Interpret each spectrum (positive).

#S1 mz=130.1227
72.0811 Th / 100 <C4H10N+ (C3H6O lost)>; 84.0809 Th / 46 <C5H10N+ (C2H6O lost)>; 60.0561 Th / 35; 95.0855 Th / 30 <C7H11+ (H2O + NH3 lost)>; 114.1026 Th / 28; 130.1227 Th / 25 <precursor>; 84.0445 Th / 20; 70.0654 Th / 16 <C4H8N+ (C3H8O lost)>; 103.0542 Th / 15; 69.0702 Th / 10 <C5H9+ (C2H7NO lost)>; 67.0546 Th / 9 <C5H7+ (C2H9NO lost)>; 125.9611 Th / 7; 71.0494 Th / 6 <C4H7O+ (C3H9N lost)>; 56.0500 Th / 6 <C3H6N+ (C4H10O lost)>
Annotation: Ion C7H16NO+, likely [M+H]+ of C7H15NO; structure open. (p = 0.93). Retention 66 s.

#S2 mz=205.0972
188.0705 Th / 100 <C11H10NO2+ (NH3 lost)>; 146.0600 Th / 87 <C9H8NO+ (C2H5NO lost)>; 205.0972 Th / 62 <precursor>; 177.1022 Th / 19; 144.0808 Th / 12 <C10H10N+ (CH3NO2 lost)>; 159.0919 Th / 9 <C10H11N2+ (CH2O2 lost)>; 118.0651 Th / 9 <C8H8N+ (C3H5NO2 lost)>; 132.0808 Th / 8 <C9H10N+ (C2H3NO2 lost)>; 120.0806 Th / 5; 170.0600 Th / 5 <C11H8NO+ (H2O + NH3 lost)>; 160.0764 Th / 2 <C10H10NO+ (CH3NO lost)>; 142.0652 Th / 2 <C10H8N+ (CH5NO2 lost)>; 74.0239 Th / 1 <C2H4NO2+>; 72.0809 Th / 1
Annotation: Neutral formula C11H12N2O2 ([M+H]+); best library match Tryptophan, SMILES NC(Cc1c[nH]c2ccccc12)C(=O)O. Alternative with the same formula: O=C(O)CNCc1c[nH]c2ccccc12. Belongs to Organoheterocyclic compounds > Indoles and derivatives. Retention 72 s.

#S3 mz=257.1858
257.1857 Th / 100 <precursor>; 158.1175 Th / 98 <C8H16NO2+ (C5H9NO lost)>; 211.1805 Th / 22 <C12H23N2O+ (CH2O2 lost)>; 112.1118 Th / 20 <C7H14N+>; 110.0714 Th / 5; 100.0757 Th / 5 <C5H10NO+>; 84.0811 Th / 5 <C5H10N+>; 156.0769 Th / 5; 102.0547 Th / 5 <C4H8NO2+>; 129.1033 Th / 4; 88.0874 Th / 4; 57.0703 Th / 4; 69.0701 Th / 3; 58.0656 Th / 3
Annotation: Ion C13H25N2O3+, likely [M+H]+ of C13H24N2O3; structure open. Class: Carboxylic acids and derivatives. (p = 0.94). Retention 70 s.
Candidates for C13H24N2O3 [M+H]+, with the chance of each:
- 0.42 CC(C)CC(NC(C)C(=O)N1CCCC1)C(=O)O
- 0.58 none of these

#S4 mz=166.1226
121.0647 Th / 100 <C8H9O+ (C2H7N lost)>; 120.0808 Th / 64 <C8H10N+ (C2H6O lost)>; 166.1227 Th / 22 <precursor>; 93.0698 Th / 3; 103.0541 Th / 3; 131.0493 Th / 2; 91.0543 Th / 2; 138.0546 Th / 2; 107.0493 Th / 1; 142.9671 Th / 1
Annotation: Composition C10H16NO+; not identified further. (p = 1.00). Retention 65 s.

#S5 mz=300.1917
70.0654 Th / 100 <C4H8N+>; 229.1549 Th / 77 <C11H21N2O3+ (C3H5NO lost)>; 141.1022 Th / 54 <C7H13N2O+>; 300.1951 Th / 37 <precursor>; 86.0964 Th / 36 <C5H12N+>; 169.0968 Th / 28 <C8H13N2O2+>; 110.0713 Th / 11; 187.1069 Th / 9 <C8H15N2O3+>; 72.0811 Th / 9 <C4H10N+>; 144.0656 Th / 7; 201.1219 Th / 7; 243.2631 Th / 6; 132.1016 Th / 6 <C6H14NO2+>; 179.9430 Th / 5
Annotation: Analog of diprotin A (CCC(C)C(N)C(=O)N1CCCC1C(=O)NC(C(=O)O)C(C)CC); mass difference -42.0470, -C3H6. So [M+H]+ of C14H25N3O4. The formula is firmer than the structure. Retention 64 s.

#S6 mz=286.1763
70.0654 Th / 100 <C4H8N+>; 155.0814 Th / 26 <C7H11N2O2+>; 127.0866 Th / 24 <C6H11N2O+>; 286.1765 Th / 11 <precursor>; 86.0965 Th / 7 <C5H12N+>; 229.1547 Th / 4 <C11H21N2O3+ (C2H3NO lost)>; 189.1234 Th / 3; 173.0920 Th / 3; 116.0704 Th / 2; 143.1177 Th / 2; 72.0810 Th / 2; 183.1492 Th / 1; 112.1123 Th / 1; 132.1019 Th / 1
Annotation: Ion C13H24N3O4+, likely [M+H]+ of C13H23N3O4; structure open. (p = 0.99). Retention 63 s.
Candidates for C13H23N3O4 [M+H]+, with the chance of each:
- 0.16 Gly-Pro-Ile, CCC(C)C(NC(=O)C1CCCN1C(=O)CN)C(=O)O
- 0.10 Gly-Pro-Leu, CC(C)CC(NC(=O)C1CCCN1C(=O)CN)C(=O)O
- 0.74 none of these

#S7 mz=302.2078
86.0965 Th / 100 <C5H12N+>; 199.1803 Th / 24 <C11H23N2O+>; 189.1230 Th / 12 <C8H17N2O3+>; 72.0812 Th / 7 <C4H10N+>; 227.1746 Th / 6 <C12H23N2O2+ (C2H5NO2 lost)>; 88.0395 Th / 5 <C3H6NO2+>; 185.1650 Th / 3; 69.0701 Th / 2; 70.0654 Th / 2; 216.0022 Th / 2; 284.1846 Th / 2; 84.0806 Th / 1; 232.1560 Th / 1; 186.1112 Th / 1
Annotation: Ion C14H28N3O4+, likely [M+H]+ of C14H27N3O4; structure open. (p = 0.96). Retention 64 s.

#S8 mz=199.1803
199.1804 Th / 100 <precursor>; 100.1121 Th / 84 <C6H14N+ (C5H9NO lost)>; 100.0757 Th / 77 <C5H10NO+ (C6H13N lost)>; 86.0965 Th / 26 <C5H12N+>; 72.0811 Th / 11 <C4H10N+>; 120.0570 Th / 7; 157.1080 Th / 6; 98.0601 Th / 5 <C5H8NO+>; 69.0702 Th / 2; 84.9598 Th / 2; 70.0655 Th / 2; 115.0865 Th / 2; 181.1341 Th / 2; 114.1277 Th / 2
Annotation: Composition C11H23N2O+; not identified further. (p = 0.99). Retention 73 s.

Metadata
Source given for the study: environmental samples
MS platform: Q Exactive
Preparation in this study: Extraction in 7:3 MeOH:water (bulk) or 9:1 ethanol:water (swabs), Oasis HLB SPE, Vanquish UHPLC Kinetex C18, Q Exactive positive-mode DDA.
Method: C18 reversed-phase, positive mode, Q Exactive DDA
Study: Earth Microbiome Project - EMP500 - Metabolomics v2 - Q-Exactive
